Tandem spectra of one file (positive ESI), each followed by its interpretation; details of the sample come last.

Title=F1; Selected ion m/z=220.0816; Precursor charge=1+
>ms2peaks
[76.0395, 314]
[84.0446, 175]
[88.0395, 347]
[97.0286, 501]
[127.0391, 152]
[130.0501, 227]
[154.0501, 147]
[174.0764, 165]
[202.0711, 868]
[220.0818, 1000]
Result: The ion is C8H14NO6+. Likely class: Carboxylic acids and derivatives. Estimated probability 1.00. RT = 1.3 min

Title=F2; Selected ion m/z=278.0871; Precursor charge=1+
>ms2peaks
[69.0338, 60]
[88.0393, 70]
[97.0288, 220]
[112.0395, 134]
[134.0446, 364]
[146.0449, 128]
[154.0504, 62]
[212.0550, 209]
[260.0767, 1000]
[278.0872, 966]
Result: The ion is C10H16NO8+. Likely class: Carboxylic acids and derivatives. Estimated probability 1.00. RT = 1.4 min.
Candidates for C10H17NO9 [M+H-H2O]+, with the chance of each: O=CC(NC(CC(=O)O)C(=O)O)C(O)C(O)C(O)CO, p=6%; O=C(O)CC(NCC(=O)C(O)C(O)C(O)CO)C(=O)O, p=5%; other, p=89%

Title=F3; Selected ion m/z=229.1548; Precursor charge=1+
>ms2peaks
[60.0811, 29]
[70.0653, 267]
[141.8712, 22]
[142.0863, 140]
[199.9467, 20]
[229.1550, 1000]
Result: Assigned ions: 142.0863 C7H12NO2+, 70.0653 C4H8N+, 60.0811 C3H10N+. Likely formula C11H20N2O3 ([M+H]+, ion C11H21N2O3+). Likely class: Carboxylic acids and derivatives. Estimated probability 0.91. RT = 1.5 min

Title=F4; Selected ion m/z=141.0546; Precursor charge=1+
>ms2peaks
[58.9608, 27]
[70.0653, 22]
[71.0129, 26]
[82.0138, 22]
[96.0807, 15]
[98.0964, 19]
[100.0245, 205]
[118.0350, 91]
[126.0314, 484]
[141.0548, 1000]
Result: The ion is C7H9O3+. Likely class: Pyrans. Estimated probability 1.00. RT = 6.4 min

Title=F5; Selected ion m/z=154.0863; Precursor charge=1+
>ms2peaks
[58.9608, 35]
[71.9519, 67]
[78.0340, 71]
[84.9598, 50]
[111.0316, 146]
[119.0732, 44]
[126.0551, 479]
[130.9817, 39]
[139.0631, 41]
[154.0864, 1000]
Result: Likely formula C8H11NO2 ([M+H]+, ion C8H12NO2+). Estimated probability 0.99. RT = 7.1 min

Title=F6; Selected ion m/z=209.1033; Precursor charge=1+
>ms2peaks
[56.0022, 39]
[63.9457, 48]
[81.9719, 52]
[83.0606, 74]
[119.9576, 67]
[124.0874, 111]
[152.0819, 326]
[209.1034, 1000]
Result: Fragments: 152.0819 C7H10N3O+, 124.0874 C6H10N3+, 83.0606 C4H7N2+. Likely formula C9H12N4O2 ([M+H]+, ion C9H13N4O2+). Estimated probability 0.95. RT = 8.0 min.
Candidates for C9H12N4O2 [M+H]+, with the chance of each: 8-methylcaffeine, Cc1nc2c(c(=O)n(C)c(=O)n2C)n1C, p=45%; other, p=55%

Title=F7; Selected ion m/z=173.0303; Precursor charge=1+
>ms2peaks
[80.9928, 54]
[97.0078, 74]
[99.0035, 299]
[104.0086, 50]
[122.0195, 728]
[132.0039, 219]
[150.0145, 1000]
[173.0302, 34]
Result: Unknown. RT = 12.2 min

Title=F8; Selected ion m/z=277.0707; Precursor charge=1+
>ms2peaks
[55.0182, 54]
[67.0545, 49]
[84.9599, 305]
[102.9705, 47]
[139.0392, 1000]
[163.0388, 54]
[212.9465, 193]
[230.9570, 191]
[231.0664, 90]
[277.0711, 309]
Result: The ion is C14H13O6+. Likely class: Benzopyrans. Estimated probability 1.00. RT = 13.1 min

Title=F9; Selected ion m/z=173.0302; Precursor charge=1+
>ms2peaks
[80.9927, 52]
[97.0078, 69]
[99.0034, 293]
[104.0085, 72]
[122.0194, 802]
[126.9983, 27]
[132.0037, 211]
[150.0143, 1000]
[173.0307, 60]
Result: No annotation. RT = 14.6 min

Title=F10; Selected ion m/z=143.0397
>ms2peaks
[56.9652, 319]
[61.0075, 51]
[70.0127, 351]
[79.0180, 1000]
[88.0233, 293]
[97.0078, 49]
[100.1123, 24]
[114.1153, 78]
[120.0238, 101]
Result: No confident match or formula. RT = 15.3 min

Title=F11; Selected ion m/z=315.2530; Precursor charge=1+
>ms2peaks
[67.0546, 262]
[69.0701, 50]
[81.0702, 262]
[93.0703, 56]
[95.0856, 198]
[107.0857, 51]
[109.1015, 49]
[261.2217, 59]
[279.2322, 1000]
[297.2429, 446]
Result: The ion is C18H35O4+. Estimated probability 1.00. RT = 16.3 min

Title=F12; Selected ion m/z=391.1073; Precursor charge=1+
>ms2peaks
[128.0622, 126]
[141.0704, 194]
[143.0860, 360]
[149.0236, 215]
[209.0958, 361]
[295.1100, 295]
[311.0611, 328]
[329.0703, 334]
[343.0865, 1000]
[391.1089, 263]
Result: Fragment formulas: 343.0865 C14H9F2N8O+, 329.0703 C13H7F2N8O+. Precursor ion composition C15H13F2N8O3+; no structure assigned. RT = 16.9 min

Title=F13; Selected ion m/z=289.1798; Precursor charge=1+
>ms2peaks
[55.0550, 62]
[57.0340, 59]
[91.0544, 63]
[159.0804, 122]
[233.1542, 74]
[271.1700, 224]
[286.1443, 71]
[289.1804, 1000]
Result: Likely formula C18H24O3 ([M+H]+, ion C18H25O3+). Estimated probability 0.96. RT = 17.1 min.
Candidates for C18H24O3 [M+H]+, with the chance of each: Estriol, CC12CCC3c4ccc(O)cc4CCC3C1CC(O)C2O, p=48%; 7alpha-hydroxy-17beta-estradiol, CC12CCC3c4ccc(O)cc4CC(O)C3C1CCC2O, p=8%; COc1ccc2c(c1)CC1(O)CCCC(C)(C)C1CC2=O, p=4%; other, p=40%

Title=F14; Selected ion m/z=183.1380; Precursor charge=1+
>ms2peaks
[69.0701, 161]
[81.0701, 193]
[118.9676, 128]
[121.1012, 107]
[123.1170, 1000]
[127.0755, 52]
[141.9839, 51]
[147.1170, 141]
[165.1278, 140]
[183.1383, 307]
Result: Likely formula C11H18O2 ([M+H]+, ion C11H19O2+). Estimated probability 0.78. RT = 17.2 min.
Candidates for C11H18O2 [M+H]+, with the chance of each: CC1(C)CCCC2(C)OC(=O)CC12, p=9%; 6-(3-hexenyl)tetrahydro-2H-pyran-2-one, CCC=CCCC1CCCC(=O)O1, p=7%; other, p=84%

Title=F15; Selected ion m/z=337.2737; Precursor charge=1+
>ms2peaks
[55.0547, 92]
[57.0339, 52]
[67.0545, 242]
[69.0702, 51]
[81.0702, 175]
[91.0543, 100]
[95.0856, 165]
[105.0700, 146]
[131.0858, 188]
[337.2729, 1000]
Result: Assigned ions: 131.0858 C10H11+, 105.0700 C8H9+, 95.0856 C7H11+, 91.0543 C7H7+, 81.0702 C6H9+, 67.0545 C5H7+. The ion is C21H37O3+. Estimated probability 1.00. RT = 17.8 min

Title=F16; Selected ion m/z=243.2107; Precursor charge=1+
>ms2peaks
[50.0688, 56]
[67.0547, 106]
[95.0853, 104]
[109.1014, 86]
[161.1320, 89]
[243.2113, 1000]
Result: Fragment formulas: 95.0853 C7H11+, 67.0547 C5H7+. The ion is C18H27+. Estimated probability 0.97. RT = 17.9 min

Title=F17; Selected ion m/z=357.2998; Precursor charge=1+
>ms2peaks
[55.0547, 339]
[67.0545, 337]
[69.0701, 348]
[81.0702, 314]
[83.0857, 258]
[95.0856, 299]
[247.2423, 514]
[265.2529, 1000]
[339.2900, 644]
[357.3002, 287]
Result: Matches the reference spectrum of MG 18:1: C21H40O4, ion [M+H]+. RT = 18.2 min

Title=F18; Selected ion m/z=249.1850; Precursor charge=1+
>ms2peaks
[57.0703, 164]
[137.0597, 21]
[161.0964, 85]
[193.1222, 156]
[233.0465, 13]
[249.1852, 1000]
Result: Peaks explained: 193.1222 C12H17O2+, 57.0703 C4H9+. Likely formula C16H24O2 ([M+H]+, ion C16H25O2+). Estimated probability 0.97. RT = 18.4 min.
Candidates for C16H24O2 [M+H]+, with the chance of each: methyl 3,5-ditert-butylbenzoate, COC(=O)c1cc(C(C)(C)C)cc(C(C)(C)C)c1, p=37%; 3',5'-Bis(tert-butyl)-4'-hydroxyacetophenone, CC(=O)c1cc(C(C)(C)C)c(O)c(C(C)(C)C)c1, p=23%; other, p=40%

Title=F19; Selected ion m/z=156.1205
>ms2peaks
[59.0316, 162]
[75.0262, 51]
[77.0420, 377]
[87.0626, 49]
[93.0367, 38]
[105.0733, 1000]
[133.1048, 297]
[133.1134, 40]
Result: No annotation. RT = 18.7 min

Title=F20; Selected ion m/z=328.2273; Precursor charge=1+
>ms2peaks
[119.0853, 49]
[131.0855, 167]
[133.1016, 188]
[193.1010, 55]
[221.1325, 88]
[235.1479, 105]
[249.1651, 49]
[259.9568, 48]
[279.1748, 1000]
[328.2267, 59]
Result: Peaks explained: 279.1748 C20H23O+, 133.1016 C10H13+. Likely formula C21H26O2 ([M+NH4]+, ion C21H30NO2+). Estimated probability 0.80. RT = 18.8 min

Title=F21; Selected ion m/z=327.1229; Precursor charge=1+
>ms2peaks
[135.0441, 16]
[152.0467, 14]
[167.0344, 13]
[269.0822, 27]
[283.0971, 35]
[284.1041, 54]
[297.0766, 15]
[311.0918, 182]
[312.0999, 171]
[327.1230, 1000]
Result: Assigned ions: 311.0918 C18H15O5+, 283.0971 C17H15O4+, 269.0822 C16H13O4+, 135.0441 C8H7O2+. The ion is C19H19O5+. Likely class: Flavonoids. Estimated probability 1.00. RT = 18.9 min

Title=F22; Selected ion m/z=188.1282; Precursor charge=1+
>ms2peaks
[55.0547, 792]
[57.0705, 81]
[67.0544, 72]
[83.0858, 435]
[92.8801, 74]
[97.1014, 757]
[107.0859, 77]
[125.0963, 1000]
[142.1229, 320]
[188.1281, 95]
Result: Likely formula C9H17NO3 ([M+H]+, ion C9H18NO3+). Estimated probability 0.91. RT = 18.9 min

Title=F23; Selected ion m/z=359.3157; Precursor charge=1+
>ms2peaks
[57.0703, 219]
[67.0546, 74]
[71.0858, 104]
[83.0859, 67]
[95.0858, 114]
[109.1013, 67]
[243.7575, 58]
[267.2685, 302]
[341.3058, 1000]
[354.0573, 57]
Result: The ion is C21H43O4+. Likely class: Glycerolipids. Estimated probability 1.00. RT = 18.9 min

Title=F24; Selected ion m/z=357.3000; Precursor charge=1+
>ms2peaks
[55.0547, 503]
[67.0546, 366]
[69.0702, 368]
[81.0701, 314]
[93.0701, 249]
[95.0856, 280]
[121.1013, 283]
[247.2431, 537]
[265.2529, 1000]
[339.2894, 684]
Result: Peaks explained: 339.2894 C21H39O3+, 265.2529 C18H33O+. The ion is C21H41O4+. Likely class: Glycerolipids. Estimated probability 1.00. RT = 19.0 min

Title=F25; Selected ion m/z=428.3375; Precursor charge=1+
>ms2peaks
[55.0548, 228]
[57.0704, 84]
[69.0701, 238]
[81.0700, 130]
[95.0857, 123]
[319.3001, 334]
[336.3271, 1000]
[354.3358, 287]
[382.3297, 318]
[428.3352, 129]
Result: The ion is C24H46NO5+. Estimated probability 0.93. RT = 19.1 min

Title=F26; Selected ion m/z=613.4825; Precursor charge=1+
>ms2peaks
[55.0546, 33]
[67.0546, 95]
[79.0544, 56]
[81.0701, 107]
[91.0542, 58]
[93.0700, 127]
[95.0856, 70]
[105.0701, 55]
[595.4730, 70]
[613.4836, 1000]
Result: Peaks explained: 595.4730 C39H63O4+, 95.0856 C7H11+, 93.0700 C7H9+, 91.0542 C7H7+, 81.0701 C6H9+, 67.0546 C5H7+. Likely formula C39H64O5 ([M+H]+, ion C39H65O5+). Estimated probability 0.91. RT = 19.9 min

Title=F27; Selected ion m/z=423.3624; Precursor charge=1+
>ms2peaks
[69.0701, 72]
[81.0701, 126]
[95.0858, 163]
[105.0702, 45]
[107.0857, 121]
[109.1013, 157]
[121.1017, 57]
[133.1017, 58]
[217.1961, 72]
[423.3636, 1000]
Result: The ion is C30H47O+. Estimated probability 1.00. RT = 20.4 min

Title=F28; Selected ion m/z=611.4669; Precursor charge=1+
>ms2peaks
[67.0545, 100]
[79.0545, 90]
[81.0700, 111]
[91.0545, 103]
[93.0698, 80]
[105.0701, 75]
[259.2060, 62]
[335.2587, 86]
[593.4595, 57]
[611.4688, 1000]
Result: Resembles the [M+H]+ spectrum of DG 36:6 (m/z 613.4827); the precursor differs by -H2. 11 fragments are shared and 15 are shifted. Formula C39H62O5, [M+H]+. Treat the relationship as a lead only. RT = 20.7 min

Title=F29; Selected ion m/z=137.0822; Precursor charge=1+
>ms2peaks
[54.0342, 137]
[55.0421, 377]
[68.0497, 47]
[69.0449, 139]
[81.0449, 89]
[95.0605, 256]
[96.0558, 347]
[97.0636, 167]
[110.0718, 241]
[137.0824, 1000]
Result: Main product ions: 96.0558 C4H6N3+, 95.0605 C5H7N2+. The ion is C6H9N4+. Estimated probability 1.00. RT = 20.9 min

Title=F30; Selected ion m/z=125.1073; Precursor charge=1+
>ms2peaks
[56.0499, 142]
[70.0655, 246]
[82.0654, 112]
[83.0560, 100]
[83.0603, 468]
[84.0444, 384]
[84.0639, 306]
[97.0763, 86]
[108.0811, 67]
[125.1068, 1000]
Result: The ion is C7H13N2+. Estimated probability 0.99. RT = 21.3 min

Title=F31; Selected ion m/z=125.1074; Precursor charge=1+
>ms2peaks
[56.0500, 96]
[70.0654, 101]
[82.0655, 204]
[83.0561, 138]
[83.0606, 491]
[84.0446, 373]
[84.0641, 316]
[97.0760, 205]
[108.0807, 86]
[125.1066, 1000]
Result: The ion is C7H13N2+. Estimated probability 0.99. RT = 21.8 min

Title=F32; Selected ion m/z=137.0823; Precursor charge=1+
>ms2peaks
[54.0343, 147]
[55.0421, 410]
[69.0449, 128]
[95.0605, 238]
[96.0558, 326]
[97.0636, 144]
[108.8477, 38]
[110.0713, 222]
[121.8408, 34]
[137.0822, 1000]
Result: The ion is C6H9N4+. Estimated probability 1.00. RT = 22.0 min

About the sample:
Organism: Camellia sinensis
Acquired on: Thermo Q-Exactive Focus
Preparation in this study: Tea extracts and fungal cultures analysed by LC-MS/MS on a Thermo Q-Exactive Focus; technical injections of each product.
Factory: Sichuan Ya 'an Tea Factory Co. Ltd
Material: dark tea leaves
Treatment: Kangzhuan brick tea
Time: 1 years storage
Study: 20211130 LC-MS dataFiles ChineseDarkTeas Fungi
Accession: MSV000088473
